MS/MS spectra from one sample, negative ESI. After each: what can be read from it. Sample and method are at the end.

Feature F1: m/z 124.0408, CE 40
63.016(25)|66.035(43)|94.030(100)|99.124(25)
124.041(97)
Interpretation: C6H6NO2-; most likely C6H7NO2 as [M-H]-. No structure assigned. Likely class: Organooxygen compounds. Eluted at 6.2 min.
Annotated peaks: 66.035 C4H4N- loss of C2H2O2 | 94.030 C5H4NO- loss of CH2O | 124.041 C6H6NO2- (precursor)
Ranked candidates for C6H7NO2 [M-H]-: 5-(hydroxymethyl)-1H-pyrrole-2-carbaldehyde, O=Cc1ccc(CO)[nH]1, p=0.11 | 4-(hydroxymethyl)-1H-pyrrole-2-carbaldehyde, O=Cc1cc(CO)c[nH]1, p=0.10 | 3-(hydroxymethyl)-1H-pyrrole-2-carbaldehyde, O=Cc1[nH]ccc1CO, p=0.03 | not listed, p=0.76

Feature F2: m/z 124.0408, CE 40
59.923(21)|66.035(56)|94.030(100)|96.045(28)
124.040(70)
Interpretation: C6H6NO2-; most likely C6H7NO2 as [M-H]-. No structure assigned. Eluted at 6.3 min.
Annotated peaks: 66.035 C4H4N- loss of C2H2O2 | 94.030 C5H4NO- loss of CH2O | 96.045 C5H6NO- loss of CO | 124.040 C6H6NO2- (precursor)
Ranked candidates for C6H7NO2 [M-H]-: 5-(hydroxymethyl)-1H-pyrrole-2-carbaldehyde, O=Cc1ccc(CO)[nH]1, p=0.24 | 4-(hydroxymethyl)-1H-pyrrole-2-carbaldehyde, O=Cc1cc(CO)c[nH]1, p=0.13 | 3-(hydroxymethyl)-1H-pyrrole-2-carbaldehyde, O=Cc1[nH]ccc1CO, p=0.09 | not listed, p=0.54

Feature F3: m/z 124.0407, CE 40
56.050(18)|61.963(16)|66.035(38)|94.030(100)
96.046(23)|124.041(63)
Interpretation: C6H6NO2-; most likely C6H7NO2 as [M-H]-. No structure assigned. Eluted at 5.8 min.
Annotated peaks: 66.035 C4H4N- loss of C2H2O2 | 94.030 C5H4NO- loss of CH2O | 96.046 C5H6NO- loss of CO | 124.041 C6H6NO2- (precursor)
Ranked candidates for C6H7NO2 [M-H]-: 5-(hydroxymethyl)-1H-pyrrole-2-carbaldehyde, O=Cc1ccc(CO)[nH]1, p=0.10 | 4-(hydroxymethyl)-1H-pyrrole-2-carbaldehyde, O=Cc1cc(CO)c[nH]1, p=0.10 | 3-(hydroxymethyl)-1H-pyrrole-2-carbaldehyde, O=Cc1[nH]ccc1CO, p=0.06 | not listed, p=0.74

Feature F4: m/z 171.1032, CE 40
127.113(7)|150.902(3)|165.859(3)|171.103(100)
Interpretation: Ion formula C9H15O3-; adduct and structure open. Eluted at 5.8 min.
Annotated peaks: 127.113 C8H15O- loss of CO2 | 171.103 C9H15O3- (precursor)

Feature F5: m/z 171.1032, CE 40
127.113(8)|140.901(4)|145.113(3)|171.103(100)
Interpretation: Ion formula C9H15O3-; adduct and structure open. Eluted at 6.1 min.
Annotated peaks: 127.113 C8H15O- loss of CO2 | 171.103 C9H15O3- (precursor)

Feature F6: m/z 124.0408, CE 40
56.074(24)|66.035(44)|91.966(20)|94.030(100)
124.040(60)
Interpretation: C6H6NO2-; most likely C6H7NO2 as [M-H]-. No structure assigned. Eluted at 7.2 min.
Annotated peaks: 66.035 C4H4N- loss of C2H2O2 | 94.030 C5H4NO- loss of CH2O | 124.040 C6H6NO2- (precursor)
Ranked candidates for C6H7NO2 [M-H]-: 5-(hydroxymethyl)-1H-pyrrole-2-carbaldehyde, O=Cc1ccc(CO)[nH]1, p=0.12 | 3-Hydroxypyridine-2-methanol, OCc1ncccc1O, p=0.04 | not listed, p=0.84

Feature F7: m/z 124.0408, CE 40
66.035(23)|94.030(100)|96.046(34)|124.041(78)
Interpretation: C6H6NO2-; most likely C6H7NO2 as [M-H]-. No structure assigned. Eluted at 5.7 min.
Annotated peaks: 66.035 C4H4N- loss of C2H2O2 | 94.030 C5H4NO- loss of CH2O | 96.046 C5H6NO- loss of CO | 124.041 C6H6NO2- (precursor)
Ranked candidates for C6H7NO2 [M-H]-: 5-(hydroxymethyl)-1H-pyrrole-2-carbaldehyde, O=Cc1ccc(CO)[nH]1, p=0.24 | 4-(hydroxymethyl)-1H-pyrrole-2-carbaldehyde, O=Cc1cc(CO)c[nH]1, p=0.13 | 3-(hydroxymethyl)-1H-pyrrole-2-carbaldehyde, O=Cc1[nH]ccc1CO, p=0.09 | not listed, p=0.54

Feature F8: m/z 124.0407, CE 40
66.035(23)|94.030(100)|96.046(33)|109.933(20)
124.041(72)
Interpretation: C6H6NO2-; most likely C6H7NO2 as [M-H]-. No structure assigned. Eluted at 6.0 min.
Annotated peaks: 66.035 C4H4N- loss of C2H2O2 | 94.030 C5H4NO- loss of CH2O | 96.046 C5H6NO- loss of CO | 124.041 C6H6NO2- (precursor)
Ranked candidates for C6H7NO2 [M-H]-: 5-(hydroxymethyl)-1H-pyrrole-2-carbaldehyde, O=Cc1ccc(CO)[nH]1, p=0.24 | 4-(hydroxymethyl)-1H-pyrrole-2-carbaldehyde, O=Cc1cc(CO)c[nH]1, p=0.13 | 3-(hydroxymethyl)-1H-pyrrole-2-carbaldehyde, O=Cc1[nH]ccc1CO, p=0.09 | not listed, p=0.54

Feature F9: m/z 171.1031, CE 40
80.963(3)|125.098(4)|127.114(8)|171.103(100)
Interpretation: Ion formula C9H15O3-; adduct and structure open. Eluted at 6.0 min.
Annotated peaks: 125.098 C8H13O- loss of CH2O2 | 127.114 C8H15O- loss of CO2 | 171.103 C9H15O3- (precursor)

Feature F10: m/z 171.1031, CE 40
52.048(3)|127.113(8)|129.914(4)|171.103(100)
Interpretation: Ion formula C9H15O3-; adduct and structure open. Eluted at 7.0 min.
Annotated peaks: 127.113 C8H15O- loss of CO2 | 171.103 C9H15O3- (precursor)

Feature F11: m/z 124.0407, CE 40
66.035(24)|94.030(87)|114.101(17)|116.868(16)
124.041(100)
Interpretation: C6H6NO2-; most likely C6H7NO2 as [M-H]-. No structure assigned. Eluted at 6.9 min.
Annotated peaks: 66.035 C4H4N- loss of C2H2O2 | 94.030 C5H4NO- loss of CH2O | 124.041 C6H6NO2- (precursor)

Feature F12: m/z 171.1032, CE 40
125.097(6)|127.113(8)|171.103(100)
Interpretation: Ion formula C9H15O3-; adduct and structure open. Eluted at 5.6 min.
Annotated peaks: 125.097 C8H13O- loss of CH2O2 | 127.113 C8H15O- loss of CO2 | 171.103 C9H15O3- (precursor)

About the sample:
Sample origin: Mus musculus
MS platform: Thermo Q Exactive HF hybrid Orbitrap
Material: anterior cingulate cortex
Genotype: FMR1 knockout
This injection: sample source: Anterior Cingulate Cortex; chromatography: Reversed phase; Thermo Hypersil GOLD aQ (100 x 2.1mm,1.9um); treatment: KO
Project: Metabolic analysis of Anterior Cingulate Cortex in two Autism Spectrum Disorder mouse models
